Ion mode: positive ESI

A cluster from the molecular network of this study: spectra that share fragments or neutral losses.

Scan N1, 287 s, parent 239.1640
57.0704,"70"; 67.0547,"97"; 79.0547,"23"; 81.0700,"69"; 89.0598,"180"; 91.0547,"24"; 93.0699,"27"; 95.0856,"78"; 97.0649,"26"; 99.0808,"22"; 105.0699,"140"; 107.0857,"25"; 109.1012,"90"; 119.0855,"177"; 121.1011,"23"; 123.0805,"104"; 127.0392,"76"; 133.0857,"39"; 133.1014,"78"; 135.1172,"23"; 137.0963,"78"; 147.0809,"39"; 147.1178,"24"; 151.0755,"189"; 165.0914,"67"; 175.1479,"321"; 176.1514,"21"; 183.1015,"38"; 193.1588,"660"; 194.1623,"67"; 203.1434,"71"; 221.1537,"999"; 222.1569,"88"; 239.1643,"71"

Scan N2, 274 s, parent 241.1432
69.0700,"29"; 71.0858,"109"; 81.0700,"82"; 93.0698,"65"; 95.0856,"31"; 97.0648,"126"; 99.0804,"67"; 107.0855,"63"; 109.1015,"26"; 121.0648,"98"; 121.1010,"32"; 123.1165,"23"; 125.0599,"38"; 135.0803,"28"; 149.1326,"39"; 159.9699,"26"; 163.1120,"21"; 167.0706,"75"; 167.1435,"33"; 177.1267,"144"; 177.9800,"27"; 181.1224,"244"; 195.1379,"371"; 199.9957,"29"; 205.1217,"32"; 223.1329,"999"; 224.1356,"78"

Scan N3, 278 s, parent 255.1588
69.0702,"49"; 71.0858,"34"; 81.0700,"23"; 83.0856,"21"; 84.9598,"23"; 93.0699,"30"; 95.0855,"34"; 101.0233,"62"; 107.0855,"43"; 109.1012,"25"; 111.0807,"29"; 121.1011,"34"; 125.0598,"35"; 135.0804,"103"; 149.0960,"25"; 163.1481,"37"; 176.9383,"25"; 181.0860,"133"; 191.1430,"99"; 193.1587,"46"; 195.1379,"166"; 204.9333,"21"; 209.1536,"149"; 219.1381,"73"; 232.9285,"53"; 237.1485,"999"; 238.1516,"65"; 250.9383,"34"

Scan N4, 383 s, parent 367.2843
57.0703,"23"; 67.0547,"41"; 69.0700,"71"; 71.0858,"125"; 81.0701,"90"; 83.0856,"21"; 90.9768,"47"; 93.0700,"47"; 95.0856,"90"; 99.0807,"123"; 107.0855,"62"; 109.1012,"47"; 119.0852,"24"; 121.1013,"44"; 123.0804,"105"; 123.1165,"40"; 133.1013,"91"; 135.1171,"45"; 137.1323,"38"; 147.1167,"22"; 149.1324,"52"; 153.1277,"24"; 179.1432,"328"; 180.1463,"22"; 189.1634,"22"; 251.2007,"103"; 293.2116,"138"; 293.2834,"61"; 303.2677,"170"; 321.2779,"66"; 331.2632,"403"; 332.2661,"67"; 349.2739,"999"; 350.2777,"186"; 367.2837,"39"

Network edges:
N2 - N1: 1.9792 (+O -CH2)
N3 - N1: 15.9948 (+O)
N4 - N2: 126.1411 (+C9H18)

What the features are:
N1: 3,4-Dimethyl-5-pentyl-2-furanpropanoic acid, C14H22O3, [M+H]+, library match (level 2). SMILES CCCCCc1oc(CCC(=O)O)c(C)c1C. Belongs to Lipids and lipid-like molecules > Fatty Acyls.
N2: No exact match. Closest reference: 3,4-Dimethyl-5-pentyl-2-furanpropanoic acid, CCCCCc1oc(CCC(=O)O)c(C)c1C ([M+H]+ 239.1642), shifted by +1.9793 (+O -CH2). That gives C13H20O4 ([M+H]+). The link is tentative.
N3: C14H23O4+; most likely C14H22O4 as [M+H]+. No structure assigned.
N4: C22H39O4+; most likely C22H38O4 as [M+H]+. No structure assigned.
